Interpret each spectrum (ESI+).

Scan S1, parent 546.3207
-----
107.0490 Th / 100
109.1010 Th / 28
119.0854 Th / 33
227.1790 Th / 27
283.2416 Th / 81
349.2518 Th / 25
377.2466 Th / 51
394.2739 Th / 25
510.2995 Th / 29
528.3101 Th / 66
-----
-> The ion is C34H44NO5+. Retention 7.6 min.
Peaks: 107.0490 C7H7O+; 109.1010 C8H13+; 119.0854 C9H11+; 227.1790 C17H23+; 283.2416 C21H31+; 349.2518 C25H33O+; 377.2466 C26H33O2+; 394.2739 C26H36NO2+; 510.2995 C34H40NO3+ loss of 2 H2O; 528.3101 C34H42NO4+ loss of H2O

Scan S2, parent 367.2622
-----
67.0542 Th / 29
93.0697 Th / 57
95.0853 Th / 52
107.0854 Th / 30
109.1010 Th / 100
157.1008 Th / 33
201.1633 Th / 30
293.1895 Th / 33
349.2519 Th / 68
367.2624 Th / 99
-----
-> The ion is C25H35O2+. Likely class: Prenol lipids. Retention 7.6 min.
Peaks: 67.0542 C5H7+; 93.0697 C7H9+; 95.0853 C7H11+; 107.0854 C8H11+; 109.1010 C8H13+; 157.1008 C12H13+; 201.1633 C15H21+; 293.1895 C21H25O+ loss of C4H10O; 349.2519 C25H33O+ loss of H2O; 367.2624 C25H35O2+ precursor

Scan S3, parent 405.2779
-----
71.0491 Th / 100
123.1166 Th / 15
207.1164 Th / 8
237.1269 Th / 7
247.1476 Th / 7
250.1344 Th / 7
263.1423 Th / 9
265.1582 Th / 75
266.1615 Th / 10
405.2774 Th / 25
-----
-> Best ion formula, uncertain: C28H37O2+. Retention 7.6 min.
Peaks: 71.0491 C4H7O+; 123.1166 C9H15+; 207.1164 C16H15+; 237.1269 C17H17O+; 247.1476 C19H19+; 263.1423 C19H19O+; 265.1582 C19H21O+; 405.2774 C28H37O2+ precursor

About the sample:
Organism: Alternaria
MS platform: Q Exactive
Material: fungal culture extract
Time: 3 weeks
Extract: ethyl acetate
Method: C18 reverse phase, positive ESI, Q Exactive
Data set: Chemical and Genetic Fungal Diversity
